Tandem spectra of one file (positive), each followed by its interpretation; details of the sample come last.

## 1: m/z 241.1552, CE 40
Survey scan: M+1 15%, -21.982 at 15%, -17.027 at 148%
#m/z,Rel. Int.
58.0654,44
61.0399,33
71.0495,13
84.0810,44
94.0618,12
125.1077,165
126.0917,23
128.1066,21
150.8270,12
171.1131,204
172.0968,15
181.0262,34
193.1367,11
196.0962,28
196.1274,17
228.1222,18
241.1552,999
Tentative composition C12H21N2O3+. Observed at 4.9 min.
Peaks:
m/z 241.1552 C12H21N2O3+ precursor
m/z 172.0968 C8H14NO3+ loss of C4H7N
m/z 171.1131 C8H15N2O2+ loss of C4H6O
m/z 128.1066 C7H14NO+
m/z 126.0917 C7H12NO+
m/z 125.1077 C7H13N2+
m/z 84.0810 C5H10N+
m/z 71.0495 C4H7O+
m/z 58.0654 C3H8N+

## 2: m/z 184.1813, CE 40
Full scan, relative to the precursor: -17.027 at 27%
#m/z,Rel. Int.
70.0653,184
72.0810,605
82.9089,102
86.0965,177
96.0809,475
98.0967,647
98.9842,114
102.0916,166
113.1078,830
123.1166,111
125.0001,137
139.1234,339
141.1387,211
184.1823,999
Ion formula C10H22N3+; adduct and structure open. Observed at 4.9 min.
Peaks:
m/z 184.1823 C10H22N3+ precursor
m/z 141.1387 C8H17N2+ loss of C2H5N
m/z 139.1234 C8H15N2+ loss of C2H7N
m/z 123.1166 C9H15+ loss of CH7N3
m/z 113.1078 C6H13N2+ loss of C4H9N
m/z 98.0967 C6H12N+ loss of C4H10N2
m/z 96.0809 C6H10N+ loss of C4H12N2
m/z 86.0965 C5H12N+ loss of C5H10N2
m/z 72.0810 C4H10N+
m/z 70.0653 C4H8N+
Chance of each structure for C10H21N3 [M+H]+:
N'-(3,4,5,6-tetrahydro-2H-azepin-7-yl)butane-1,4-diamine, NCCCCNC1=NCCCCC1, p=0.11
other, p=0.89

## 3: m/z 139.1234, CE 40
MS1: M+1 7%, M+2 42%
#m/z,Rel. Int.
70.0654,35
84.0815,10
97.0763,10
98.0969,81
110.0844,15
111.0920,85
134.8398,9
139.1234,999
Ion formula C8H15N2+; adduct and structure open. Observed at 4.9 min.
Peaks:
m/z 139.1234 C8H15N2+ precursor
m/z 111.0920 C6H11N2+ loss of C2H4
m/z 98.0969 C6H12N+ loss of C2H3N
m/z 97.0763 C5H9N2+ loss of C3H6
m/z 84.0815 C5H10N+ loss of C3H5N
m/z 70.0654 C4H8N+ loss of C4H7N

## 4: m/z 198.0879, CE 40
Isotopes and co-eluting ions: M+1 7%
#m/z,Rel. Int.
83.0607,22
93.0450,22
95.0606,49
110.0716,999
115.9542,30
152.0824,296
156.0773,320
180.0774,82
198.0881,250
Putatively N-Acetylhistidine (C8H11N3O3, [M+H]+): CC(=O)NC(Cc1cnc[nH]1)C(=O)O. Observed at 4.9 min.
Peaks:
m/z 198.0881 C8H12N3O3+ precursor
m/z 180.0774 C8H10N3O2+ loss of H2O
m/z 156.0773 C6H10N3O2+ loss of C2H2O
m/z 152.0824 C7H10N3O+ loss of CH2O2
m/z 110.0716 C5H8N3+ histidine immonium
m/z 95.0606 C5H7N2+

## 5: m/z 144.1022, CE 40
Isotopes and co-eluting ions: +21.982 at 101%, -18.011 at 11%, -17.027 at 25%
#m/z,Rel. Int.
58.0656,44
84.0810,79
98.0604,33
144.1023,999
Ion formula C7H14NO2+; adduct and structure open. Observed at 4.8 min.
Peaks:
m/z 144.1023 C7H14NO2+ precursor
m/z 98.0604 C5H8NO+ loss of C2H6O
m/z 84.0810 C5H10N+ loss of C2H4O2
m/z 58.0656 C3H8N+ loss of C4H6O2

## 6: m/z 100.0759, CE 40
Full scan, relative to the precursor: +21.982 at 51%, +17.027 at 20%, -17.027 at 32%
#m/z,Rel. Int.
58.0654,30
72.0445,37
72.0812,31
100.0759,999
Ion formula C5H10NO+; adduct and structure open. Observed at 4.9 min.
Peaks:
m/z 100.0759 C5H10NO+ precursor
m/z 72.0812 C4H10N+ loss of CO
m/z 72.0445 C3H6NO+ loss of C2H4
m/z 58.0654 C3H8N+ loss of C2H2O
Chance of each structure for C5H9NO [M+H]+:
N-methyl-N-prop-1-en-2-ylformamide, C=C(C)N(C)C=O, p=0.37
2-(ethylamino)cyclopropan-1-one, CCNC1CC1=O, p=0.10
1-ethylazetidin-2-one, CCN1CCC1=O, p=0.06
other, p=0.47

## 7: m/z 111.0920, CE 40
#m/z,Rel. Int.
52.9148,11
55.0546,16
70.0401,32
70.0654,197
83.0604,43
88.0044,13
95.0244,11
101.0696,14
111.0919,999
Ion formula C6H11N2+; adduct and structure open. Observed at 4.9 min.
Peaks:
m/z 111.0919 C6H11N2+ precursor
m/z 83.0604 C4H7N2+ loss of C2H4
m/z 70.0654 C4H8N+ loss of C2H3N
m/z 55.0546 C4H7+ loss of C2H4N2

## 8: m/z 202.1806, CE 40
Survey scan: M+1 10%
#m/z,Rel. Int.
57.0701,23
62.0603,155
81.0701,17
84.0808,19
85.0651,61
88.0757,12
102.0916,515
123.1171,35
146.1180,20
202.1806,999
C11H23NO2, seen as [M+H]+. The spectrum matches 4-Hydroxy-1-(2-hydroxyethyl)-2,2,6,6-tetramethylpiperidine, CC1(C)CC(O)CC(C)(C)N1CCO (MSI level 2). No standard was run, so an isomer is possible. Observed at 4.9 min.
Peaks:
m/z 202.1806 C11H24NO2+ precursor
m/z 146.1180 C7H16NO2+ loss of C4H8
m/z 123.1171 C9H15+ loss of C2H9NO2
m/z 102.0916 C5H12NO+
m/z 88.0757 C4H10NO+
m/z 85.0651 C5H9O+
m/z 84.0808 C5H10N+ tetrahydropyridinium (piperidine type)
m/z 81.0701 C6H9+
m/z 62.0603 C2H8NO+

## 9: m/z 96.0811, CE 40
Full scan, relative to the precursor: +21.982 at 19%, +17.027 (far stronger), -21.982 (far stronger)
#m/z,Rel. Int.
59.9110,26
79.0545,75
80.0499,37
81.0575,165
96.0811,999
Ion C6H10N+, likely [M+H]+ of C6H9N; structure open. Observed at 4.8 min.
Peaks:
m/z 96.0811 C6H10N+ precursor
m/z 80.0499 C5H6N+ loss of CH4
m/z 79.0545 C6H7+ loss of NH3
Chance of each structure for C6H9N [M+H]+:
2,5-Dimethyl-1H-pyrrole, Cc1ccc(C)[nH]1, p=0.17
2,4-dimethyl-1H-pyrrole, Cc1c[nH]c(C)c1, p=0.06
2,3-dimethyl-1H-pyrrole, Cc1cc[nH]c1C, p=0.05
3,4-dimethyl-1H-pyrrole, Cc1c[nH]cc1C, p=0.03
other, p=0.69

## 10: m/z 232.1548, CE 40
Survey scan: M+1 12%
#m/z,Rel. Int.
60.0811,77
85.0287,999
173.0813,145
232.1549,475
[M]+ of CAR 4:0, C11H22NO4; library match, given at the level the spectrum supports. Observed at 4.9 min.
Peaks:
m/z 232.1549 C11H22NO4+ precursor
m/z 173.0813 C8H13O4+ loss of C3H9N
m/z 85.0287 C4H5O2+
m/z 60.0811 C3H10N+

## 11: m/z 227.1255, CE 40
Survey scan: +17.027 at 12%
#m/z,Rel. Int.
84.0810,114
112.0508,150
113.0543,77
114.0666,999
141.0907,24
Ion formula C8H15N6O2+; adduct and structure open. Observed at 4.8 min.
Peaks:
m/z 114.0666 C4H8N3O+
m/z 112.0508 C4H6N3O+
m/z 84.0810 C5H10N+

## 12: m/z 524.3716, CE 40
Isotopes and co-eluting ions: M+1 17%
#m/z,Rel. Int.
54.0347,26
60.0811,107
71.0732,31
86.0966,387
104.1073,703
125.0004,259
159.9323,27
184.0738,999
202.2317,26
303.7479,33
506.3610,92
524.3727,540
lysophosphatidylcholine; LPC 18:0; C26H54NO7P; [M+H]+. The spectrum gives chain length, not branching or attachment site. Observed at 4.9 min.
Peaks:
m/z 524.3727 C26H55NO7P+ precursor
m/z 506.3610 C26H53NO6P+ loss of H2O
m/z 184.0738 C5H15NO4P+
m/z 125.0004 C2H6O4P+
m/z 104.1073 C5H14NO+
m/z 86.0966 C5H12N+
m/z 60.0811 C3H10N+

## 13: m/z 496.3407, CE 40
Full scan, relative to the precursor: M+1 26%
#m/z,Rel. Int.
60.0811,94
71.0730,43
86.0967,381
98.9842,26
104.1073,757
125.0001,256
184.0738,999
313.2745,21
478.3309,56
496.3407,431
Lipid: LPC 16:0 (C24H50NO7P, [M+H]+). Branching and the place of the chain on the backbone are not determined. Observed at 4.9 min.
Peaks:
m/z 496.3407 C24H51NO7P+ precursor
m/z 478.3309 C24H49NO6P+ loss of H2O
m/z 184.0738 C5H15NO4P+
m/z 125.0001 C2H6O4P+
m/z 104.1073 C5H14NO+
m/z 86.0967 C5H12N+
m/z 60.0811 C3H10N+

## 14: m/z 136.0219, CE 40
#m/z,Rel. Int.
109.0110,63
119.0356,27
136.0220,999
Ion formula C7H6NS+; adduct and structure open. Observed at 4.9 min.
Peaks:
m/z 136.0220 C7H6NS+ precursor
m/z 109.0110 C6H5S+ loss of HCN

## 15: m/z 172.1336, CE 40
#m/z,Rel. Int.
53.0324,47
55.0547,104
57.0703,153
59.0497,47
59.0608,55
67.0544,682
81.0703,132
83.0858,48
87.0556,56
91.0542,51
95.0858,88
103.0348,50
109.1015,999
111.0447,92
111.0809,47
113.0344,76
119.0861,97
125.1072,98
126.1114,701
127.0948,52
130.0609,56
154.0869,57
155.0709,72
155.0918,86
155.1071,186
Ion formula C9H18NO2+; adduct and structure open. Observed at 4.9 min.
Peaks:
m/z 155.1071 C9H15O2+ loss of NH3
m/z 119.0861 C9H11+ loss of 2 H2O + NH3
m/z 111.0809 C7H11O+ loss of C2H7NO
m/z 109.1015 C8H13+ loss of CH5NO2
m/z 95.0858 C7H11+ loss of C2H7NO2
m/z 91.0542 C7H7+ loss of C2H11NO2
m/z 83.0858 C6H11+ loss of C3H7NO2
m/z 81.0703 C6H9+ loss of C3H9NO2
m/z 67.0544 C5H7+
m/z 59.0497 C3H7O+
m/z 57.0703 C4H9+
m/z 55.0547 C4H7+

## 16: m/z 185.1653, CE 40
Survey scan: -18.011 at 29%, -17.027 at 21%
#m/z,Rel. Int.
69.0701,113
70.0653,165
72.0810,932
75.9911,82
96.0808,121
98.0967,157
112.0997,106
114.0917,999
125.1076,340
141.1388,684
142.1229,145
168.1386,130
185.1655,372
Ion formula C10H21N2O+; adduct and structure open. Observed at 4.9 min.
Peaks:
m/z 185.1655 C10H21N2O+ precursor
m/z 168.1386 C10H18NO+ loss of NH3
m/z 142.1229 C8H16NO+ loss of C2H5N
m/z 141.1388 C8H17N2+ loss of C2H4O
m/z 125.1076 C7H13N2+ loss of C3H8O
m/z 114.0917 C6H12NO+ loss of C4H9N
m/z 98.0967 C6H12N+ loss of C4H9NO
m/z 96.0808 C6H10N+ loss of C4H11NO
m/z 72.0810 C4H10N+
m/z 70.0653 C4H8N+
m/z 69.0701 C5H9+

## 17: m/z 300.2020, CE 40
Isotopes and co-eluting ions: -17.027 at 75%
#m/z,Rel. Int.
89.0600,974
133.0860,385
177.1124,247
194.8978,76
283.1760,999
Hexaethylene glycol, OCCOCCOCCOCCOCCOCCO; C12H26O7, [M+NH4]+. No standard was run. Class: Organooxygen compounds. Observed at 4.9 min.
Peaks:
m/z 283.1760 C12H27O7+ loss of NH3
m/z 133.0860 C6H13O3+ (piece *CCOCCOCCO)
m/z 89.0600 C4H9O2+ (piece *CCOCCO)
Chance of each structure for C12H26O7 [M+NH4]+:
Hexaethylene glycol, OCCOCCOCCOCCOCCOCCO, p=0.93
other, p=0.07

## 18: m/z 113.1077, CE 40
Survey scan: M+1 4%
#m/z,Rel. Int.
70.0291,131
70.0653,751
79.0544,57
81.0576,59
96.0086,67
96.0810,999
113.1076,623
Ion formula C6H13N2+; adduct and structure open. Observed at 4.8 min.
Peaks:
m/z 113.1076 C6H13N2+ precursor
m/z 96.0810 C6H10N+ loss of NH3
m/z 70.0653 C4H8N+ loss of C2H5N

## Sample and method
MS platform: Thermo Q Exactive HF-X Orbitrap
Study design: Mice were infected intraperitoneally with Escherichia coli and serum was collected 48 hours later to study changes in microbial metabolites. Infected mice are compared with uninfected controls by non-targeted metabolomics.
Run type: pooled QC
Method: positive ion data-dependent MS/MS
Sample metadata: material: Blood (serum); chromatography: HILIC; SeQuant ZIC- pHILIC (150 x 2.1mm,5um)
Study: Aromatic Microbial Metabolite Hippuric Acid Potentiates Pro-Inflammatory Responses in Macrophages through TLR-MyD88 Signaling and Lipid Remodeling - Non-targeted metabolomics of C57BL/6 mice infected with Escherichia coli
